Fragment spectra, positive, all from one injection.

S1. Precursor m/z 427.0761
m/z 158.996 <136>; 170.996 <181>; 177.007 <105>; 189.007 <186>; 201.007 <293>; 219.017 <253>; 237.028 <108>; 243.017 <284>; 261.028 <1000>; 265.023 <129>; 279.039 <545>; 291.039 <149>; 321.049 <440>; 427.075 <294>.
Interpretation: No confident match or formula. Eluted at 0.4 min.

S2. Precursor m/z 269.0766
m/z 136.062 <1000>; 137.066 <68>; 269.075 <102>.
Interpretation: Unassigned. Eluted at 0.4 min.

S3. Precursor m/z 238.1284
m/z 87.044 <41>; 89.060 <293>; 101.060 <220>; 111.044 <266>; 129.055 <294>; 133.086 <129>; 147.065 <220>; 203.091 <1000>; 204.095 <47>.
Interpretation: Likely formula C9H16O6 ([M+NH4]+, ion C9H20NO6+). (p = 0.96). Eluted at 0.7 min.
Fragment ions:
- 203.091 C9H15O5+ (H2O + NH3 lost)
- 147.065 C6H11O4+ (C3H9NO2 lost)
- 133.086 C6H13O3+
- 129.055 C6H9O3+
- 111.044 C6H7O2+
- 101.060 C5H9O2+
- 89.060 C4H9O2+
- 87.044 C4H7O2+
Possible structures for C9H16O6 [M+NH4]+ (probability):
- 0.27 6-(2,3-dihydroxypropoxy)-6-oxohexanoic acid, O=C(O)CCCCC(=O)OCC(O)CO
- 0.09 6-(1,3-dihydroxypropan-2-yloxy)-6-oxohexanoic acid, O=C(O)CCCCC(=O)OC(CO)CO
- 0.64 not listed

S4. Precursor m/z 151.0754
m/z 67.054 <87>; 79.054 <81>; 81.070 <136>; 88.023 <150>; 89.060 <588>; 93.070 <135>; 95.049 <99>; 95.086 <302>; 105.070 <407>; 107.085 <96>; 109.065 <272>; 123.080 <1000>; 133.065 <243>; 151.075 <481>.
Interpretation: Ion formula C9H11O2+; adduct and structure open. (p = 1.00). Eluted at 0.8 min.
Fragment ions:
- 151.075 C9H11O2+ precursor
- 133.065 C9H9O+ (H2O lost)
- 123.080 C8H11O+ (CO lost)
- 109.065 C7H9O+ (C2H2O lost)
- 107.085 C8H11+ (CO2 lost)
- 105.070 C8H9+ (CH2O2 lost)
- 95.086 C7H11+ (C2O2 lost)
- 95.049 C6H7O+ (C3H4O lost)
- 93.070 C7H9+ (C2H2O2 lost)
- 81.070 C6H9+ (C3H2O2 lost)
- 79.054 C6H7+ (C3H4O2 lost)
- 67.054 C5H7+ (C4H4O2 lost)

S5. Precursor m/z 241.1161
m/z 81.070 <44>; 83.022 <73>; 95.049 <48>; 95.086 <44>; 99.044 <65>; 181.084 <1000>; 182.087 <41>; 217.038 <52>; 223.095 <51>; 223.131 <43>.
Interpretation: Not annotated. Eluted at 1.0 min.

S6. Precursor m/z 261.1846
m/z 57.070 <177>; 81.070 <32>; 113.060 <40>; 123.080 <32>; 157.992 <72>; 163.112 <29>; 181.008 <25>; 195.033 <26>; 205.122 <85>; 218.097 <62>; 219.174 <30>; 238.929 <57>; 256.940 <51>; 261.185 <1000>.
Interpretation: Ion formula C17H25O2+; adduct and structure open. (p = 0.90). Eluted at 1.2 min.
Fragment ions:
- 261.185 C17H25O2+ precursor
- 219.174 C15H23O+ (C2H2O lost)
- 205.122 C13H17O2+ (C4H8 lost)
- 163.112 C11H15O+ (C6H10O lost)
- 123.080 C8H11O+
- 113.060 C6H9O2+
- 81.070 C6H9+
- 57.070 C4H9+

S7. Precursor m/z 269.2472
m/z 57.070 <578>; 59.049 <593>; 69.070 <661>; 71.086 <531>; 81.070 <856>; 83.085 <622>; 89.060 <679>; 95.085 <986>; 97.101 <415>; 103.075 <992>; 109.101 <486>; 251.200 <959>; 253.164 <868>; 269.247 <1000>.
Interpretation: Ion formula C17H33O2+; adduct and structure open. (p = 1.00). Eluted at 1.3 min.
Fragment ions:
- 269.247 C17H33O2+ precursor
- 109.101 C8H13+
- 103.075 C5H11O2+
- 97.101 C7H13+
- 95.085 C7H11+
- 83.085 C6H11+
- 81.070 C6H9+
- 71.086 C5H11+
- 69.070 C5H9+
- 59.049 C3H7O+
- 57.070 C4H9+

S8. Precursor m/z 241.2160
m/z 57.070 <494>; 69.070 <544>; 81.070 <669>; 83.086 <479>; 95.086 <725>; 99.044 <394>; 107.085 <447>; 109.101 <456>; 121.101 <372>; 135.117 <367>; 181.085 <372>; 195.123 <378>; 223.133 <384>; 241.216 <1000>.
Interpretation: Ion formula C15H29O2+; adduct and structure open. (p = 1.00). Eluted at 1.6 min.
Fragment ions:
- 241.216 C15H29O2+ precursor
- 121.101 C9H13+
- 109.101 C8H13+
- 107.085 C8H11+
- 99.044 C5H7O2+
- 95.086 C7H11+
- 83.086 C6H11+
- 81.070 C6H9+
- 69.070 C5H9+
- 57.070 C4H9+

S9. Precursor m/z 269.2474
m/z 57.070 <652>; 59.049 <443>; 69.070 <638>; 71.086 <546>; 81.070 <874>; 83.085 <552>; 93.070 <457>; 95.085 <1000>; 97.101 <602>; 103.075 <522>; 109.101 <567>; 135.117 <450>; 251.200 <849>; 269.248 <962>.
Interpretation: Ion formula C17H33O2+; adduct and structure open. (p = 1.00). Eluted at 1.7 min.
Fragment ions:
- 269.248 C17H33O2+ precursor
- 135.117 C10H15+
- 109.101 C8H13+
- 103.075 C5H11O2+
- 97.101 C7H13+
- 95.085 C7H11+
- 93.070 C7H9+
- 83.085 C6H11+
- 81.070 C6H9+
- 71.086 C5H11+
- 69.070 C5H9+
- 59.049 C3H7O+
- 57.070 C4H9+

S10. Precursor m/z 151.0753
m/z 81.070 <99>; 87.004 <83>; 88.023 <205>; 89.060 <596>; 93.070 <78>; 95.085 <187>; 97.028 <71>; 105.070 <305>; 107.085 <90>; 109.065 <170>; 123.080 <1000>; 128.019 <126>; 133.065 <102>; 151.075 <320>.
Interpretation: Ion formula C9H11O2+; adduct and structure open. (p = 1.00). Eluted at 2.0 min.
Fragment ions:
- 151.075 C9H11O2+ precursor
- 133.065 C9H9O+ (H2O lost)
- 123.080 C8H11O+ (CO lost)
- 109.065 C7H9O+ (C2H2O lost)
- 107.085 C8H11+ (CO2 lost)
- 105.070 C8H9+ (CH2O2 lost)
- 97.028 C5H5O2+ (C4H6 lost)
- 95.085 C7H11+ (C2O2 lost)
- 93.070 C7H9+ (C2H2O2 lost)
- 81.070 C6H9+ (C3H2O2 lost)

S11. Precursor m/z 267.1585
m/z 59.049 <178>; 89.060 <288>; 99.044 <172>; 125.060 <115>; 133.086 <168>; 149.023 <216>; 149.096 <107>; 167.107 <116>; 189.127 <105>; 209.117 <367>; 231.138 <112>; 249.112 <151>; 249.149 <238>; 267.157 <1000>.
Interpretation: No confident match or formula. Eluted at 2.4 min.

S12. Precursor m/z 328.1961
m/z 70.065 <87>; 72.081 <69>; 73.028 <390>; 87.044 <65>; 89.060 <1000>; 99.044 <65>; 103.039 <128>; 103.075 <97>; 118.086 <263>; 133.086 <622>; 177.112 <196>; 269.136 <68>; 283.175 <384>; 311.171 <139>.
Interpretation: Ion formula C13H30NO8+; adduct and structure open. (p = 0.99). Eluted at 2.4 min.
Fragment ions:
- 311.171 C13H27O8+ (NH3 lost)
- 283.175 C12H27O7+ (CH3NO lost)
- 177.112 C8H17O4+
- 133.086 C6H13O3+
- 103.075 C5H11O2+
- 103.039 C4H7O3+
- 99.044 C5H7O2+
- 89.060 C4H9O2+
- 87.044 C4H7O2+
- 73.028 C3H5O2+

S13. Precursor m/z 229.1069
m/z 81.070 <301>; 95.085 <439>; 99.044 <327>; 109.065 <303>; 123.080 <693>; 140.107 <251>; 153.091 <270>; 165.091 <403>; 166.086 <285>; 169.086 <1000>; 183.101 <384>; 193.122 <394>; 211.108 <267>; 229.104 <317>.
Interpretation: Ion formula C11H17O5+; adduct and structure open. (p = 0.99). Eluted at 2.6 min.
Fragment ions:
- 183.101 C10H15O3+ (CH2O2 lost)
- 169.086 C9H13O3+ (C2H4O2 lost)
- 165.091 C10H13O2+ (CH2O2 + H2O lost)
- 153.091 C9H13O2+ (C2H4O3 lost)
- 123.080 C8H11O+
- 109.065 C7H9O+
- 99.044 C5H7O2+
- 95.085 C7H11+
- 81.070 C6H9+

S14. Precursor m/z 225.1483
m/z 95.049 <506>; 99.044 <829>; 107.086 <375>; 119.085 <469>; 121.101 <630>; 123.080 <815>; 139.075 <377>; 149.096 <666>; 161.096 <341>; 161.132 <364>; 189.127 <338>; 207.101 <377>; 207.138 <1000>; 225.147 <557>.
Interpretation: Not annotated. Eluted at 2.6 min.

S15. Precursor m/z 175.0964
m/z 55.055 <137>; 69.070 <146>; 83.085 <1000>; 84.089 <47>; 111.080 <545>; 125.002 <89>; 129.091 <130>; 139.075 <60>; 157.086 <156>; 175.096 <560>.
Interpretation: [M+H]+, C8H14O4, O=C(O)CCCCCCC(=O)O, Suberic acid [level 2]. Eluted at 2.8 min.
Fragment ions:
- 175.096 C8H15O4+ precursor
- 157.086 C8H13O3+ (H2O lost)
- 139.075 C8H11O2+ (2 H2O lost)
- 129.091 C7H13O2+ (CH2O2 lost)
- 111.080 C7H11O+ (CH2O2 + H2O lost)
- 83.085 C6H11+ (C2H4O4 lost)
- 69.070 C5H9+
- 55.055 C4H7+

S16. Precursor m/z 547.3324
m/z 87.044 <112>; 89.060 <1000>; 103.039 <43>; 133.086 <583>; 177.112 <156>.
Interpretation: Ion formula C24H51O13+; adduct and structure open. (p = 0.99). Eluted at 3.2 min.
Fragment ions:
- 177.112 C8H17O4+
- 133.086 C6H13O3+
- 103.039 C4H7O3+
- 89.060 C4H9O2+
- 87.044 C4H7O2+

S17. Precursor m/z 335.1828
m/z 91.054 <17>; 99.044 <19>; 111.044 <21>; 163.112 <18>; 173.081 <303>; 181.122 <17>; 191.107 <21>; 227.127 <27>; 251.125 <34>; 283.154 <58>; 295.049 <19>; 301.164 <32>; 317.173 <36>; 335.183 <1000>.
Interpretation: Likely formula C17H28O5 ([M+Na]+, ion C17H28NaO5+). (p = 0.93). Eluted at 3.6 min.
Fragment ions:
- 335.183 C17H28NaO5+ precursor
- 317.173 C17H26NaO4+ (H2O lost)
- 283.154 C15H23O5+ (C2H5Na lost)
- 251.125 C12H20NaO4+ (C5H8O lost)
- 227.127 C12H19O4+
- 191.107 C12H15O2+
- 181.122 C11H17O2+
- 173.081 C8H13O4+
- 163.112 C11H15O+
- 111.044 C6H7O2+
- 99.044 C5H7O2+
- 91.054 C7H7+

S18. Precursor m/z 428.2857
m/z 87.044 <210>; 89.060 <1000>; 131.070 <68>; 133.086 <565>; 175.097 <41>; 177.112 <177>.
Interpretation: Likely formula C19H38O9 ([M+NH4]+, ion C19H42NO9+). (p = 0.92). Eluted at 3.9 min.
Fragment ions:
- 177.112 C8H17O4+
- 175.097 C8H15O4+
- 133.086 C6H13O3+
- 131.070 C6H11O3+
- 89.060 C4H9O2+
- 87.044 C4H7O2+

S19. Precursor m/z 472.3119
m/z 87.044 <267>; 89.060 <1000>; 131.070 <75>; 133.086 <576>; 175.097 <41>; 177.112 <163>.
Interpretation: Likely formula C21H42O10 ([M+NH4]+, ion C21H46NO10+). (p = 0.90). Eluted at 4.0 min.
Fragment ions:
- 177.112 C8H17O4+
- 175.097 C8H15O4+
- 133.086 C6H13O3+
- 131.070 C6H11O3+
- 89.060 C4H9O2+
- 87.044 C4H7O2+
Possible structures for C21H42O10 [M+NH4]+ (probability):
- 0.08 C=C(C)OCCOCCOCCOCCOCCOCCOCCOCCOCCO (in silico)
- 0.04 CC1(C)OCCOCCOCCOCCOCCOCCOCCOCCOCCO1 (in silico)
- 0.88 not listed

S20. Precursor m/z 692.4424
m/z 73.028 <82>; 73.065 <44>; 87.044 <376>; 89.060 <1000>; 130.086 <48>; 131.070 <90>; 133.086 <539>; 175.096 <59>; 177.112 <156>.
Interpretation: Likely formula C31H62O15 ([M+NH4]+, ion C31H66NO15+). (p = 0.96). Eluted at 4.3 min.
Fragment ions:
- 177.112 C8H17O4+
- 175.096 C8H15O4+
- 133.086 C6H13O3+
- 131.070 C6H11O3+
- 89.060 C4H9O2+
- 87.044 C4H7O2+
- 73.065 C4H9O+
- 73.028 C3H5O2+
Possible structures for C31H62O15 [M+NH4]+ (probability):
- 0.26 C=CCOCCOCCOCCOCCOCCOCCOCCOCCOCCOCCOCCOCCOCCOCCO
- 0.20 CC(C)(C)OC(=O)CCOCCOCCOCCOCCOCCOCCOCCOCCOCCOCCOCCOCCO
- 0.05 COC(=O)CCOCCOCCOCCOCCOCCOCCOCCOCCOCCOCCOCCOCCOC(C)C
- 0.49 not listed

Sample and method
Instrument: Q Exactive
Study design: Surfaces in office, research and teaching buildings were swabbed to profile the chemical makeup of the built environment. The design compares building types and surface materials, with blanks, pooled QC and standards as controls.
Sample metadata: method: C18 positive ESI Q Exactive Plus; run type: pooled QC
Title: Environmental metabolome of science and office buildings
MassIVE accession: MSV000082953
